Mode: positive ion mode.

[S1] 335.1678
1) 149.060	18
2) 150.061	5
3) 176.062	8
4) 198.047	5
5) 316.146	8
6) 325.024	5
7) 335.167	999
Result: Likely formula C13H28O8 ([M+Na]+, ion C13H28NaO8+). Another ion of the same compound would help confirm this. (p = 0.92). RT 2.1 min.
Peak assignments: 149.060 C9H9O2+; 335.167 precursor

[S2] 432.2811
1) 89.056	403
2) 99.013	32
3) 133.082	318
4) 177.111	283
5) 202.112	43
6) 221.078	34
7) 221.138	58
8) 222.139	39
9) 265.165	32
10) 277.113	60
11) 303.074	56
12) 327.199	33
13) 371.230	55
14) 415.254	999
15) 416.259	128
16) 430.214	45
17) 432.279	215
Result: The ion is C18H42NO10+. Another ion of the same compound would help confirm this. (p = 0.93). RT 2.5 min.
Peak assignments: 177.111 C8H17O4+; 221.138 C10H21O5+; 415.254 C18H39O10+ (NH3 lost); 432.279 precursor

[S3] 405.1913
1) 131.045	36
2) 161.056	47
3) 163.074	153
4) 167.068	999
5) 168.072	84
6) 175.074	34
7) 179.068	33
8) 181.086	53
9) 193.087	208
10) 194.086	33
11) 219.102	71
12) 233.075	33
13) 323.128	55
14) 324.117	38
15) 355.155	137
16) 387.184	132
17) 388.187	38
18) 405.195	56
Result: The ion is C22H29O7+. (p = 1.00). RT 2.7 min.
Peak assignments: 163.074 C10H11O2+; 167.068 C9H11O3+; 181.086 C10H13O3+; 193.087 C11H13O3+; 219.102 C13H15O3+; 323.128 C20H19O4+ (C2H10O3 lost); 355.155 C21H23O5+ (CH6O2 lost)

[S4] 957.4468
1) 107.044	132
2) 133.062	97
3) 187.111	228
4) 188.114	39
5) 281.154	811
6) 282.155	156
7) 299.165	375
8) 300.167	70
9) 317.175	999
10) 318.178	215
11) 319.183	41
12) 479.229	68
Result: The ion is C50H69O18+. (p = 0.94). RT 2.8 min.
Ranked candidates for C25H34O9 [2M+H]+: OCC1OC(OC(CCc2ccc(O)cc2)CC(O)CCc2ccc(O)cc2)C(O)C(O)C1O, p=30%; not listed, p=70%
Peak assignments: 187.111 C13H15O+; 281.154 C19H21O2+; 299.165 C19H23O3+; 317.175 C19H25O4+

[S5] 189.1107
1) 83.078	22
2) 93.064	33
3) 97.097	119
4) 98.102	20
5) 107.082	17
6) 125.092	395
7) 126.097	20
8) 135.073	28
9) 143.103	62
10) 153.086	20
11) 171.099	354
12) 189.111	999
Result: C9H16O4, seen as [M+H]+. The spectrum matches Azelaic acid, C(CCCC(=O)O)CCCC(=O)O (MSI level 2). Lipid shorthand: FA 9:1;O2. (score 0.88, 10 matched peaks). RT 2.8 min.
Peak assignments: 171.099 C9H15O3+ (H2O lost); 189.111 precursor

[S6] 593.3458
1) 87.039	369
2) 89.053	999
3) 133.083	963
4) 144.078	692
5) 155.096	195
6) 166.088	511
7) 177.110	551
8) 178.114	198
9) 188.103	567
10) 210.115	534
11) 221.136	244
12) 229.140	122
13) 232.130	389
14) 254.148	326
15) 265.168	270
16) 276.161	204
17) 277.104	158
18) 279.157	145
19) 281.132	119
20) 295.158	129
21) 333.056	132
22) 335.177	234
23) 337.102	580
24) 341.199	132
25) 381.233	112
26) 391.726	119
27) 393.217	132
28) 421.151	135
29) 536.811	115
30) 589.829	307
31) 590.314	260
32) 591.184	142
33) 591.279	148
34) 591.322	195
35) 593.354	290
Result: No annotation. RT 3.0 min.

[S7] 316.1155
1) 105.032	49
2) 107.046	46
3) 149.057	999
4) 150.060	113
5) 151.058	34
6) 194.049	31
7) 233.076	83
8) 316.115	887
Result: The ion is C15H19NNaO5+. Another ion of the same compound would help confirm this. (p = 0.90). RT 3.1 min.
Peak assignments: 107.046 C5H8NaO+; 233.076 C11H14NaO4+ (C4H5NO lost); 316.115 precursor

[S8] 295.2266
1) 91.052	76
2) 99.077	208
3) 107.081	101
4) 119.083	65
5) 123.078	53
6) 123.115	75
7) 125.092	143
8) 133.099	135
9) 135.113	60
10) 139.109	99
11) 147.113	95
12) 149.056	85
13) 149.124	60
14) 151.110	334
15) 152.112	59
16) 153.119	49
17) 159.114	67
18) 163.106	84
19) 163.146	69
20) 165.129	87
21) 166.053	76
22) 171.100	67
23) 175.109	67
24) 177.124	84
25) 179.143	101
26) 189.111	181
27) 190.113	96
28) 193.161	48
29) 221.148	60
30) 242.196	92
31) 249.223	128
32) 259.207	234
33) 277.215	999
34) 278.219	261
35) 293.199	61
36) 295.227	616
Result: The ion is C18H31O3+. (p = 1.00). RT 3.4 min.
Peak assignments: 123.115 C9H15+; 133.099 C10H13+; 151.110 C10H15O+; 163.146 C12H19+; 171.100 C9H15O3+; 179.143 C12H19O+; 249.223 C17H29O+ (CH2O2 lost); 277.215 C18H29O2+ (H2O lost); 295.227 precursor

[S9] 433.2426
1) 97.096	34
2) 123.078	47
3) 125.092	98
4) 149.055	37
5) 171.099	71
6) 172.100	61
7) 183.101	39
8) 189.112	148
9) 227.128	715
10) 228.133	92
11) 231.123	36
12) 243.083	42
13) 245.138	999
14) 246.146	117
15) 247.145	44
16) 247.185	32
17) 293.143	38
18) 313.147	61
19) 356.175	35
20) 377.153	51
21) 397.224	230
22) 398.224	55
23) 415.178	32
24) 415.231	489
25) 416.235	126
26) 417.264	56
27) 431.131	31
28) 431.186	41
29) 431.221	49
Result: Best ion formula, uncertain: C21H37O9+. RT 3.5 min.
Peak assignments: 189.112 C9H17O4+; 227.128 C12H19O4+; 243.083 C11H15O6+; 245.138 C12H21O5+; 313.147 C12H25O9+; 397.224 C21H33O7+ (2 H2O lost); 415.231 C21H35O8+ (H2O lost)

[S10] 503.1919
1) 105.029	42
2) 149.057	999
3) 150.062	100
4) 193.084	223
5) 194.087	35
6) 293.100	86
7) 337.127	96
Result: Likely formula C26H30O10 ([M+H]+, ion C26H31O10+). Likely class: Benzene and substituted derivatives. (p = 0.99). RT 4.2 min.
Ranked candidates for C26H30O10 [M+H]+: O=C(CCC(=O)OCCOCCOC(=O)c1ccccc1)OCCOCCOC(=O)c1ccccc1 (in silico), p=22%; not listed, p=78%
Peak assignments: 149.057 C9H9O2+; 193.084 C11H13O3+; 293.100 C15H17O6+; 337.127 C17H21O7+

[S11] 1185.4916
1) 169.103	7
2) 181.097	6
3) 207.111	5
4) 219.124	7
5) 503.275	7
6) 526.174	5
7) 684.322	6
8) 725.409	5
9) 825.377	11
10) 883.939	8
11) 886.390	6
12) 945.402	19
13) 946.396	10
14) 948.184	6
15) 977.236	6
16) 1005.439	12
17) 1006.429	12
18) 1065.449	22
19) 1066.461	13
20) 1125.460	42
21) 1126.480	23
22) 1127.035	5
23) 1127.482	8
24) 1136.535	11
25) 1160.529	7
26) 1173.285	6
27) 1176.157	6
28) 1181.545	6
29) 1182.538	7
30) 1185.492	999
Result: Not annotated. RT 4.2 min.

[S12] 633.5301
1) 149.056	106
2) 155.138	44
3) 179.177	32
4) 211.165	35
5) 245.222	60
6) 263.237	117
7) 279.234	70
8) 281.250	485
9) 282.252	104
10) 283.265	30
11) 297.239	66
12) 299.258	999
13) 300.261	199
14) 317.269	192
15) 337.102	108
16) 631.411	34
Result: The ion is C36H73O8+. Likely class: Fatty Acyls. (p = 1.00). RT 4.3 min.
Peak assignments: 263.237 C18H31O+; 297.239 C18H33O3+; 299.258 C18H35O3+; 317.269 C18H37O4+

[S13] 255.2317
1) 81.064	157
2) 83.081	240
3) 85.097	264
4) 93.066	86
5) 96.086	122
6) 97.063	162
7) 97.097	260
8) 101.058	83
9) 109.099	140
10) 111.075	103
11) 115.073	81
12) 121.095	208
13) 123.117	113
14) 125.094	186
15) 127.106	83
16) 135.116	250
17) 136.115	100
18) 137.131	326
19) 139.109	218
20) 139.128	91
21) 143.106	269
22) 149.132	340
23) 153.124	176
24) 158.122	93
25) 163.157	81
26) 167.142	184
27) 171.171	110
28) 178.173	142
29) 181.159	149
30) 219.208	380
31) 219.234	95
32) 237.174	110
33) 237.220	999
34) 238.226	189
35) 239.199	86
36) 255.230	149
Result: The ion is C16H31O2+. (p = 1.00). RT 4.3 min.
Peak assignments: 97.063 C6H9O+; 101.058 C5H9O2+; 109.099 C8H13+; 115.073 C6H11O2+; 123.117 C9H15+; 125.094 C8H13O+; 135.116 C10H15+; 137.131 C10H17+; 143.106 C8H15O2+; 167.142 C11H19O+ (C5H12O lost); 181.159 C12H21O+ (C4H10O lost); 219.208 C16H27+ (2 H2O lost); 237.220 C16H29O+ (H2O lost); 239.199 C15H27O2+ (CH4 lost); 255.230 precursor

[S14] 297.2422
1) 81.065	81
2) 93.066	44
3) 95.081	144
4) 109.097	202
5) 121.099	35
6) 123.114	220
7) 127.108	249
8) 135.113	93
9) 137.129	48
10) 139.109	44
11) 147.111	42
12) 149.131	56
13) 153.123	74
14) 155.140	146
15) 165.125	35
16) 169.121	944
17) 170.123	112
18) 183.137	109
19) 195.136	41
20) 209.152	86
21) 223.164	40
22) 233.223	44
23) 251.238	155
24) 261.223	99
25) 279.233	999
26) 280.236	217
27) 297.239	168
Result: The ion is C18H33O3+. (p = 1.00). RT 4.7 min.
Peak assignments: 149.131 C11H17+; 169.121 C10H17O2+; 183.137 C11H19O2+; 195.136 C12H19O2+; 209.152 C13H21O2+ (C5H12O lost); 233.223 C17H29+ (CH2O2 + H2O lost); 251.238 C17H31O+ (CH2O2 lost); 261.223 C18H29O+ (2 H2O lost); 279.233 C18H31O2+ (H2O lost); 297.239 precursor

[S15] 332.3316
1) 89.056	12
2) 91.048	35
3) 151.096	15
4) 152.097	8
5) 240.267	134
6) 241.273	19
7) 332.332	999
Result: [M]+ of C23H42N: Benzyl-dimethyl-tetradecylammonium, CCCCCCCCCCCCCC[N+](C)(C)Cc1ccccc1, or an isomer much like it. (p = 0.96). RT 5.1 min.
Ranked candidates for C23H42N [M]+: Benzyl-dimethyl-tetradecylammonium, CCCCCCCCCCCCCC[N+](C)(C)Cc1ccccc1, p=96%; not listed, p=4%
Peak assignments: 240.267 C16H34N+ (C7H8 lost); 332.332 precursor

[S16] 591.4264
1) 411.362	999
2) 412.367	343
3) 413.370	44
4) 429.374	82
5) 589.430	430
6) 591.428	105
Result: Likely formula C35H58O7 ([M+H]+, ion C35H59O7+). (p = 0.95). RT 5.3 min.
Ranked candidates for C35H58O7 [M+H]+: CCC(CCC(C)C1CCC2C3C(=O)C=C4CC(OC5OC(CO)C(O)C(O)C5O)CCC4(C)C3CCC12C)C(C)C, p=47%; not listed, p=53%
Peak assignments: 411.362 C29H47O+; 429.374 C29H49O2+; 591.428 precursor

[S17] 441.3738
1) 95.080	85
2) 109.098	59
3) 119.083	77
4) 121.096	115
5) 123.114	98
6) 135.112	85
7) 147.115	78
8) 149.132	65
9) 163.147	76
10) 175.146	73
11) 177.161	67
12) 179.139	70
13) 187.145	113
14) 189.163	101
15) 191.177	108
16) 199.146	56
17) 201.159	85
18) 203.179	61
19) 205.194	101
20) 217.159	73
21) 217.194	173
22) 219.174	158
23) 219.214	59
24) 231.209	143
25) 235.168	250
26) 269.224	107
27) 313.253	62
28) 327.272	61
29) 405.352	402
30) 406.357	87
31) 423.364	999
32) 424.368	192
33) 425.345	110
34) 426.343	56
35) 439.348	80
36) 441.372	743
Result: Likely formula C30H48O2 ([M+H]+, ion C30H49O2+). (p = 0.98). RT 5.5 min.
Peak assignments: 119.083 C9H11+; 147.115 C11H15+; 149.132 C11H17+; 163.147 C12H19+; 175.146 C13H19+; 189.163 C14H21+; 191.177 C14H23+; 199.146 C15H19+; 203.179 C15H23+; 205.194 C15H25+; 217.159 C15H21O+; 217.194 C16H25+; 219.174 C15H23O+; 231.209 C17H27+; 235.168 C15H23O2+; 269.224 C20H29+; 313.253 C22H33O+; 405.352 C30H45+ (2 H2O lost); 423.364 C30H47O+ (H2O lost); 441.372 precursor

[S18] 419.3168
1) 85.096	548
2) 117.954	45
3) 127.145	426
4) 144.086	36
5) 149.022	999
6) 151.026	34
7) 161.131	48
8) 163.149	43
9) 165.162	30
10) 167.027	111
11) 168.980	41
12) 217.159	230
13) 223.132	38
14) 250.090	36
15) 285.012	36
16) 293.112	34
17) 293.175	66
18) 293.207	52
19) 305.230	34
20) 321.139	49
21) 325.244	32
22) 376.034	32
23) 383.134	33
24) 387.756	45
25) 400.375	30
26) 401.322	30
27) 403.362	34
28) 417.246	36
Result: Likely formula C26H42O4 ([M+H]+, ion C26H43O4+). Likely class: Benzene and substituted derivatives. (p = 0.90). RT 6.2 min.
Ranked candidates for C26H42O4 [M+H]+: Diisononyl phthalate, CC(C)CCCCCCOC(=O)c1ccccc1C(=O)OCCCCCCC(C)C, p=11%; Bis(3,5,5-trimethylhexyl) phthalate, CC(CCOC(=O)c1ccccc1C(=O)OCCC(C)CC(C)(C)C)CC(C)(C)C, p=10%; not listed, p=79%
Peak assignments: 149.022 C8H5O3+; 161.131 C12H17+; 163.149 C12H19+; 217.159 C15H21O+; 293.175 C17H25O4+; 293.207 C18H29O3+

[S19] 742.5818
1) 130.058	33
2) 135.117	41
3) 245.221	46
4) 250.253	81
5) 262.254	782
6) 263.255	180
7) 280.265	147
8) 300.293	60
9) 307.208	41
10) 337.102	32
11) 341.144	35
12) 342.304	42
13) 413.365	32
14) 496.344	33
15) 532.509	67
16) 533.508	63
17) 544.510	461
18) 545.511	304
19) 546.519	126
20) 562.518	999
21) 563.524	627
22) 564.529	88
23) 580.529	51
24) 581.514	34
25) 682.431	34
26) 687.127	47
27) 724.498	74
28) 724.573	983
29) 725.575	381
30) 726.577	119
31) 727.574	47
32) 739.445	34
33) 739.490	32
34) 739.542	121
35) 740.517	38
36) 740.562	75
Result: Likely formula C42H79NO9 ([M+H]+, ion C42H80NO9+). (p = 0.97). RT 6.5 min.
Peak assignments: 135.117 C10H15+; 250.253 C17H32N+; 262.254 C18H32N+; 280.265 C18H34NO+; 307.208 C15H31O6+; 532.509 C35H66NO2+; 533.508 C39H65+; 544.510 C36H66NO2+; 546.519 C36H68NO2+; 562.518 C36H68NO3+; 580.529 C36H70NO4+; 724.573 C42H78NO8+ (H2O lost)

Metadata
Organism or sample type: Homo sapiens
Mass spectrometer: maXis
Study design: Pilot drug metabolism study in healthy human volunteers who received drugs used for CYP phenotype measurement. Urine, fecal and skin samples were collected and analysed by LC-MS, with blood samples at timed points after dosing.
Clinical group: healthy
Material: skin
Title: DrugMetabolism
Repository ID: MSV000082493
